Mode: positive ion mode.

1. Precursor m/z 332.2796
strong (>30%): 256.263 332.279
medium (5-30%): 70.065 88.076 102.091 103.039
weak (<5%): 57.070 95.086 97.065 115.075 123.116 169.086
Composition C18H38NO4+; not identified further. RT 2.6 min. CE 32.
Assigned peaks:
- 332.279: precursor
- 256.263: C16H34NO+
- 169.086: C9H13O3+
- 115.075: C6H11O2+
- 103.039: C4H7O3+
- 97.065: C6H9O+
- 95.086: C7H11+
- 57.070: C4H9+

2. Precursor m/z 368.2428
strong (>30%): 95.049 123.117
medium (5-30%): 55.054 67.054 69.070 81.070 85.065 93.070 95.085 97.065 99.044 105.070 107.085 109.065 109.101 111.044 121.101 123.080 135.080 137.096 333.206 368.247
Likely formula C20H30O5 ([M+NH4]+, ion C20H34NO5+). RT 2.5 min. CE 32.
Assigned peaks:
- 368.247: precursor
- 333.206: C20H29O4+
- 137.096: C9H13O+
- 135.080: C9H11O+
- 111.044: C6H7O2+
- 109.101: C8H13+
- 109.065: C7H9O+
- 107.085: C8H11+
- 105.070: C8H9+
- 99.044: C5H7O2+
- 97.065: C6H9O+
- 95.085: C7H11+
- 95.049: C6H7O+
- 93.070: C7H9+
- 85.065: C5H9O+
- 81.070: C6H9+
- 69.070: C5H9+
- 67.054: C5H7+
- 55.054: C4H7+

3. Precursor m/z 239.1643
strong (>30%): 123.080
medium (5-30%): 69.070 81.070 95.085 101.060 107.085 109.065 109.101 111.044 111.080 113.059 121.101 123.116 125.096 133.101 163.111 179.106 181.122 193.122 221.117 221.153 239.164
Composition C14H23O3+; not identified further. RT 2.6 min. CE 32.
Assigned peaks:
- 239.164: precursor
- 221.153: C14H21O2+
- 193.122: C12H17O2+
- 181.122: C11H17O2+
- 179.106: C11H15O2+
- 163.111: C11H15O+
- 133.101: C10H13+
- 125.096: C8H13O+
- 113.059: C6H9O2+
- 111.080: C7H11O+
- 111.044: C6H7O2+
- 109.101: C8H13+
- 109.065: C7H9O+
- 107.085: C8H11+
- 101.060: C5H9O2+
- 95.085: C7H11+
- 81.070: C6H9+
- 69.070: C5H9+

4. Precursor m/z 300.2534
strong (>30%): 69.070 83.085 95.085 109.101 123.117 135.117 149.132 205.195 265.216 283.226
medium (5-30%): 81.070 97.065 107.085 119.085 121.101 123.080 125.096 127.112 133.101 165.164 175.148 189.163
Composition C17H34NO3+; not identified further. RT 2.5 min. CE 32.
Assigned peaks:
- 283.226: C17H31O3+
- 265.216: C17H29O2+
- 205.195: C15H25+
- 189.163: C14H21+
- 165.164: C12H21+
- 149.132: C11H17+
- 135.117: C10H15+
- 133.101: C10H13+
- 127.112: C8H15O+
- 125.096: C8H13O+
- 119.085: C9H11+
- 109.101: C8H13+
- 107.085: C8H11+
- 97.065: C6H9O+
- 95.085: C7H11+
- 83.085: C6H11+
- 81.070: C6H9+
- 69.070: C5H9+

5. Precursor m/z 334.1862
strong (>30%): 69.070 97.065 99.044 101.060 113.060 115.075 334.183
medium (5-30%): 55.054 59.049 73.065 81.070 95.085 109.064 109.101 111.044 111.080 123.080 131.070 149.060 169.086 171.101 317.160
Not annotated. RT 2.8 min. CE 32.

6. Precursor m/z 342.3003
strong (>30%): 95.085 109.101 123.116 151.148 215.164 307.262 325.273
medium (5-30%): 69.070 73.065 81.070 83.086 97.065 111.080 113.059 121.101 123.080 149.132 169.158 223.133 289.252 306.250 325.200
Likely formula C20H36O3 ([M+NH4]+, ion C20H40NO3+). RT 3.0 min. CE 32.
Assigned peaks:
- 325.273: C20H37O3+
- 307.262: C20H35O2+
- 289.252: C20H33O+
- 215.164: C12H23O3+
- 169.158: C11H21O+
- 151.148: C11H19+
- 149.132: C11H17+
- 113.059: C6H9O2+
- 111.080: C7H11O+
- 109.101: C8H13+
- 97.065: C6H9O+
- 95.085: C7H11+
- 83.086: C6H11+
- 81.070: C6H9+
- 73.065: C4H9O+
- 69.070: C5H9+

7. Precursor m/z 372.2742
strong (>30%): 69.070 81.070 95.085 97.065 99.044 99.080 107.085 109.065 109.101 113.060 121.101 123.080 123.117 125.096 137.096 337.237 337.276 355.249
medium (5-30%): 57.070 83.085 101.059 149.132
Composition C20H38NO5+; not identified further. RT 2.7 min. CE 32.
Assigned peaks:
- 355.249: C20H35O5+
- 337.237: C20H33O4+
- 149.132: C11H17+
- 137.096: C9H13O+
- 125.096: C8H13O+
- 113.060: C6H9O2+
- 109.101: C8H13+
- 109.065: C7H9O+
- 107.085: C8H11+
- 101.059: C5H9O2+
- 99.080: C6H11O+
- 99.044: C5H7O2+
- 97.065: C6H9O+
- 95.085: C7H11+
- 83.085: C6H11+
- 81.070: C6H9+
- 69.070: C5H9+
- 57.070: C4H9+

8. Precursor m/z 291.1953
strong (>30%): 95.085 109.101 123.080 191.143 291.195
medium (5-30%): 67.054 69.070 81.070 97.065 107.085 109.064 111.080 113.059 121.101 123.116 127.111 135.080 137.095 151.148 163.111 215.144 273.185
Composition C18H27O3+; not identified further. RT 3.0 min. CE 32.
Assigned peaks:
- 291.195: precursor
- 273.185: C18H25O2+
- 215.144: C15H19O+
- 191.143: C13H19O+
- 163.111: C11H15O+
- 151.148: C11H19+
- 137.095: C9H13O+
- 135.080: C9H11O+
- 127.111: C8H15O+
- 113.059: C6H9O2+
- 111.080: C7H11O+
- 109.101: C8H13+
- 109.064: C7H9O+
- 107.085: C8H11+
- 97.065: C6H9O+
- 95.085: C7H11+
- 81.070: C6H9+
- 69.070: C5H9+
- 67.054: C5H7+

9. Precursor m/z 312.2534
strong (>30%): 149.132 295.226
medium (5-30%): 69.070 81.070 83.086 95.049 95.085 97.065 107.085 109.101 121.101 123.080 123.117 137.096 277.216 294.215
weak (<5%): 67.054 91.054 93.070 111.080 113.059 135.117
Likely formula C18H30O3 ([M+NH4]+, ion C18H34NO3+). RT 2.8 min. CE 32.
Assigned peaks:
- 295.226: C18H31O3+
- 277.216: C18H29O2+
- 149.132: C11H17+
- 137.096: C9H13O+
- 135.117: C10H15+
- 113.059: C6H9O2+
- 111.080: C7H11O+
- 109.101: C8H13+
- 107.085: C8H11+
- 97.065: C6H9O+
- 95.085: C7H11+
- 95.049: C6H7O+
- 93.070: C7H9+
- 91.054: C7H7+
- 83.086: C6H11+
- 81.070: C6H9+
- 69.070: C5H9+
- 67.054: C5H7+

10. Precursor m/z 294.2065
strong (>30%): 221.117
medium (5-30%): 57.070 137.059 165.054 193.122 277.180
Composition C17H28NO3+; not identified further. RT 3.0 min. CE 32.
Assigned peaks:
- 277.180: C17H25O3+
- 221.117: C13H17O3+
- 193.122: C12H17O2+
- 165.054: C9H9O3+
- 137.059: C8H9O2+
- 57.070: C4H9+

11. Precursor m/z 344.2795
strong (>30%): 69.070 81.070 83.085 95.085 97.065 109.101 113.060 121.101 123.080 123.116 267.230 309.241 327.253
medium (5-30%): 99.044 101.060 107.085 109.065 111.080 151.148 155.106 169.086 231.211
Composition C19H38NO4+; not identified further. RT 3.1 min. CE 32.
Assigned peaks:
- 327.253: C19H35O4+
- 309.241: C19H33O3+
- 267.230: C17H31O2+
- 231.211: C17H27+
- 169.086: C9H13O3+
- 155.106: C9H15O2+
- 151.148: C11H19+
- 113.060: C6H9O2+
- 111.080: C7H11O+
- 109.101: C8H13+
- 109.065: C7H9O+
- 107.085: C8H11+
- 101.060: C5H9O2+
- 99.044: C5H7O2+
- 97.065: C6H9O+
- 95.085: C7H11+
- 83.085: C6H11+
- 81.070: C6H9+
- 69.070: C5H9+

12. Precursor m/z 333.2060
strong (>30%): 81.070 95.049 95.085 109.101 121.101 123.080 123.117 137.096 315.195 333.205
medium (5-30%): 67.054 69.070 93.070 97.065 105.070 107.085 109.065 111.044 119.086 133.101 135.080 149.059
Composition C20H29O4+; not identified further. RT 2.5 min. CE 32.
Assigned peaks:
- 333.205: precursor
- 315.195: C20H27O3+
- 149.059: C9H9O2+
- 137.096: C9H13O+
- 135.080: C9H11O+
- 133.101: C10H13+
- 119.086: C9H11+
- 111.044: C6H7O2+
- 109.101: C8H13+
- 109.065: C7H9O+
- 107.085: C8H11+
- 105.070: C8H9+
- 97.065: C6H9O+
- 95.085: C7H11+
- 95.049: C6H7O+
- 93.070: C7H9+
- 81.070: C6H9+
- 69.070: C5H9+
- 67.054: C5H7+

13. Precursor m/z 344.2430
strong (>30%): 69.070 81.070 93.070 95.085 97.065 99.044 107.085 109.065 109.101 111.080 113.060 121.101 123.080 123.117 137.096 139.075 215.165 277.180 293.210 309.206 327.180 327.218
Composition C18H34NO5+; not identified further. RT 2.5 min. CE 32.
Assigned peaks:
- 309.206: C18H29O4+
- 277.180: C17H25O3+
- 215.165: C12H23O3+
- 139.075: C8H11O2+
- 137.096: C9H13O+
- 113.060: C6H9O2+
- 111.080: C7H11O+
- 109.101: C8H13+
- 109.065: C7H9O+
- 107.085: C8H11+
- 99.044: C5H7O2+
- 97.065: C6H9O+
- 95.085: C7H11+
- 93.070: C7H9+
- 81.070: C6H9+
- 69.070: C5H9+

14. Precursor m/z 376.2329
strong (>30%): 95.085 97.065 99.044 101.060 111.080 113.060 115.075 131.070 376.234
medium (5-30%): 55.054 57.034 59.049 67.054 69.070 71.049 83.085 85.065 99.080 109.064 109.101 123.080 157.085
Composition C18H34NO7+; not identified further. RT 3.0 min. CE 32.
Assigned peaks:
- 376.234: precursor
- 157.085: C8H13O3+
- 131.070: C6H11O3+
- 115.075: C6H11O2+
- 113.060: C6H9O2+
- 111.080: C7H11O+
- 109.101: C8H13+
- 109.064: C7H9O+
- 101.060: C5H9O2+
- 99.080: C6H11O+
- 99.044: C5H7O2+
- 97.065: C6H9O+
- 95.085: C7H11+
- 85.065: C5H9O+
- 83.085: C6H11+
- 71.049: C4H7O+
- 69.070: C5H9+
- 67.054: C5H7+
- 59.049: C3H7O+
- 57.034: C3H5O+
- 55.054: C4H7+

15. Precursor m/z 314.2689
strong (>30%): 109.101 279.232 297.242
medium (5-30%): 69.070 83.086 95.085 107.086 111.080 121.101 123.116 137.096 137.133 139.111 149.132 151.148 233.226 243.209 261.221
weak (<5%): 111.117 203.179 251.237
Likely formula C18H32O3 ([M+NH4]+, ion C18H36NO3+). RT 3.1 min. CE 32.
Assigned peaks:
- 297.242: C18H33O3+
- 279.232: C18H31O2+
- 261.221: C18H29O+
- 251.237: C17H31O+
- 243.209: C18H27+
- 233.226: C17H29+
- 203.179: C15H23+
- 151.148: C11H19+
- 149.132: C11H17+
- 139.111: C9H15O+
- 137.133: C10H17+
- 137.096: C9H13O+
- 111.117: C8H15+
- 111.080: C7H11O+
- 109.101: C8H13+
- 107.086: C8H11+
- 95.085: C7H11+
- 83.086: C6H11+
- 69.070: C5H9+

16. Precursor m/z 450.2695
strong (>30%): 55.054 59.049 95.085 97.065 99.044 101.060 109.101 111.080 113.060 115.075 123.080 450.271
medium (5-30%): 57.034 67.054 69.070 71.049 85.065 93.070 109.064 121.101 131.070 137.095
Likely formula C21H36O9 ([M+NH4]+, ion C21H40NO9+). RT 2.7 min. CE 32.
Assigned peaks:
- 450.271: precursor
- 137.095: C9H13O+
- 131.070: C6H11O3+
- 115.075: C6H11O2+
- 113.060: C6H9O2+
- 111.080: C7H11O+
- 109.101: C8H13+
- 109.064: C7H9O+
- 101.060: C5H9O2+
- 99.044: C5H7O2+
- 97.065: C6H9O+
- 95.085: C7H11+
- 93.070: C7H9+
- 85.065: C5H9O+
- 71.049: C4H7O+
- 69.070: C5H9+
- 67.054: C5H7+
- 59.049: C3H7O+
- 57.034: C3H5O+
- 55.054: C4H7+

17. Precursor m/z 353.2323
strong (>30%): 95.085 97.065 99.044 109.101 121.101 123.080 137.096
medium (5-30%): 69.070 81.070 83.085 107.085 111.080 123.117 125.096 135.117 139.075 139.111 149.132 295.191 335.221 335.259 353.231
Composition C20H33O5+; not identified further. RT 2.5 min. CE 32.
Assigned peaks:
- 353.231: precursor
- 335.221: C20H31O4+
- 295.191: C17H27O4+
- 149.132: C11H17+
- 139.111: C9H15O+
- 139.075: C8H11O2+
- 137.096: C9H13O+
- 135.117: C10H15+
- 125.096: C8H13O+
- 111.080: C7H11O+
- 109.101: C8H13+
- 107.085: C8H11+
- 99.044: C5H7O2+
- 97.065: C6H9O+
- 95.085: C7H11+
- 83.085: C6H11+
- 81.070: C6H9+
- 69.070: C5H9+

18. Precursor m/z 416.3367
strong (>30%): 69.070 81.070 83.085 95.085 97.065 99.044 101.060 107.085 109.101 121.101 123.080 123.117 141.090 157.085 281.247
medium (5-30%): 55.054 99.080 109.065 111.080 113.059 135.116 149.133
Likely formula C23H42O5 ([M+NH4]+, ion C23H46NO5+). RT 3.0 min. CE 32.
Assigned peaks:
- 281.247: C18H33O2+
- 157.085: C8H13O3+
- 149.133: C11H17+
- 141.090: C8H13O2+
- 135.116: C10H15+
- 113.059: C6H9O2+
- 111.080: C7H11O+
- 109.101: C8H13+
- 109.065: C7H9O+
- 107.085: C8H11+
- 101.060: C5H9O2+
- 99.080: C6H11O+
- 99.044: C5H7O2+
- 97.065: C6H9O+
- 95.085: C7H11+
- 83.085: C6H11+
- 81.070: C6H9+
- 69.070: C5H9+
- 55.054: C4H7+

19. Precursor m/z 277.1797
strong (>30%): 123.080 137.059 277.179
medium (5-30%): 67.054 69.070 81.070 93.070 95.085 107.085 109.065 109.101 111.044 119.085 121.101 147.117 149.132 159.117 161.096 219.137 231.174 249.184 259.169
Composition C17H25O3+; not identified further. Co-elutes with scan 13, which gives this ion as a fragment: possibly formed in the source. RT 2.5 min. CE 32.
Assigned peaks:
- 277.179: precursor
- 259.169: C17H23O2+
- 249.184: C16H25O2+
- 231.174: C16H23O+
- 219.137: C14H19O2+
- 161.096: C11H13O+
- 159.117: C12H15+
- 149.132: C11H17+
- 147.117: C11H15+
- 137.059: C8H9O2+
- 119.085: C9H11+
- 111.044: C6H7O2+
- 109.101: C8H13+
- 109.065: C7H9O+
- 107.085: C8H11+
- 95.085: C7H11+
- 93.070: C7H9+
- 81.070: C6H9+
- 69.070: C5H9+
- 67.054: C5H7+

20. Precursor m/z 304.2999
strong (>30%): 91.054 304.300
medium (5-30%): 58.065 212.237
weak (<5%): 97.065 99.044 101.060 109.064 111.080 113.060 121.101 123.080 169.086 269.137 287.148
[M]+ of C21H38N: Benzododecinium, CCCCCCCCCCCC[N+](C)(C)Cc1ccccc1, or an isomer much like it. Likely class: Benzene and substituted derivatives. RT 3.1 min. CE 32.
Assigned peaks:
- 304.300: precursor
- 212.237: C14H30N+
- 91.054: C7H7+
- 58.065: C3H8N+
Ranked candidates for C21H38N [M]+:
- Benzododecinium, CCCCCCCCCCCC[N+](C)(C)Cc1ccccc1: 0.91
- none of these: 0.09

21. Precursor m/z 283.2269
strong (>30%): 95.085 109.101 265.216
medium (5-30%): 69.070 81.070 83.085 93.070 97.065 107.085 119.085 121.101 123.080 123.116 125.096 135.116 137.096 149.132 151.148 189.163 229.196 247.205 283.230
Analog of FA 16:1; mass difference +27.9949, +CO. That gives C17H30O3 ([M+H]+). The formula is firmer than the structure. RT 2.6 min. CE 32.
Assigned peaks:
- 283.230: precursor
- 265.216: C17H29O2+
- 247.205: C17H27O+
- 151.148: C11H19+
- 149.132: C11H17+
- 137.096: C9H13O+
- 135.116: C10H15+
- 125.096: C8H13O+
- 109.101: C8H13+
- 107.085: C8H11+
- 97.065: C6H9O+
- 95.085: C7H11+
- 93.070: C7H9+
- 83.085: C6H11+
- 81.070: C6H9+
- 69.070: C5H9+

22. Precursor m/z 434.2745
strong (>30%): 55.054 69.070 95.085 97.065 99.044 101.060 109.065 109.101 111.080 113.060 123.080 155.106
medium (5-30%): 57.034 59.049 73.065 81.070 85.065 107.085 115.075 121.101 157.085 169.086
Likely formula C21H36O8 ([M+NH4]+, ion C21H40NO8+). RT 3.1 min. CE 32.
Assigned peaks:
- 169.086: C9H13O3+
- 157.085: C8H13O3+
- 155.106: C9H15O2+
- 115.075: C6H11O2+
- 113.060: C6H9O2+
- 111.080: C7H11O+
- 109.101: C8H13+
- 109.065: C7H9O+
- 107.085: C8H11+
- 101.060: C5H9O2+
- 99.044: C5H7O2+
- 97.065: C6H9O+
- 95.085: C7H11+
- 85.065: C5H9O+
- 81.070: C6H9+
- 73.065: C4H9O+
- 69.070: C5H9+
- 59.049: C3H7O+
- 57.034: C3H5O+
- 55.054: C4H7+

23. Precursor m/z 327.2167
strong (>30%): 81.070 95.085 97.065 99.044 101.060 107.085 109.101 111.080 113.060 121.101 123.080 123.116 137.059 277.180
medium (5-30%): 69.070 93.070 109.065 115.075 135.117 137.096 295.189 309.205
Composition C18H31O5+; not identified further. RT 2.5 min. CE 32.
Assigned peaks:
- 309.205: C18H29O4+
- 295.189: C17H27O4+
- 277.180: C17H25O3+
- 137.096: C9H13O+
- 137.059: C8H9O2+
- 135.117: C10H15+
- 115.075: C6H11O2+
- 113.060: C6H9O2+
- 111.080: C7H11O+
- 109.101: C8H13+
- 109.065: C7H9O+
- 107.085: C8H11+
- 101.060: C5H9O2+
- 99.044: C5H7O2+
- 97.065: C6H9O+
- 95.085: C7H11+
- 93.070: C7H9+
- 81.070: C6H9+
- 69.070: C5H9+

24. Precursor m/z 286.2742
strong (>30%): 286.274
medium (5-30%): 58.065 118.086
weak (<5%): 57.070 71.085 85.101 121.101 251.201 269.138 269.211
Composition C17H36NO2+; not identified further. RT 2.6 min. CE 32.
Assigned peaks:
- 286.274: precursor
- 118.086: C5H12NO2+
- 85.101: C6H13+
- 71.085: C5H11+
- 58.065: C3H8N+
- 57.070: C4H9+
Ranked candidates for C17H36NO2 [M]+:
- 2-carboxyethyl-dodecyl-dimethylazanium, CCCCCCCCCCCC[N+](C)(C)CCC(=O)O: 0.43
- none of these: 0.57

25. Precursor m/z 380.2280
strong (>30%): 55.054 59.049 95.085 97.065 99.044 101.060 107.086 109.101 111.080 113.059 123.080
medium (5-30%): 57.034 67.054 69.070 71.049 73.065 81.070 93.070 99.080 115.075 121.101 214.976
Likely formula C17H30O8 ([M+NH4]+, ion C17H34NO8+). RT 3.1 min. CE 32.
Assigned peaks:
- 115.075: C6H11O2+
- 113.059: C6H9O2+
- 111.080: C7H11O+
- 109.101: C8H13+
- 107.086: C8H11+
- 101.060: C5H9O2+
- 99.080: C6H11O+
- 99.044: C5H7O2+
- 97.065: C6H9O+
- 95.085: C7H11+
- 93.070: C7H9+
- 81.070: C6H9+
- 73.065: C4H9O+
- 71.049: C4H7O+
- 69.070: C5H9+
- 67.054: C5H7+
- 59.049: C3H7O+
- 57.034: C3H5O+
- 55.054: C4H7+

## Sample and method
Source: Mus musculus
Acquired on: Thermo Q Exactive HF hybrid Orbitrap
Sample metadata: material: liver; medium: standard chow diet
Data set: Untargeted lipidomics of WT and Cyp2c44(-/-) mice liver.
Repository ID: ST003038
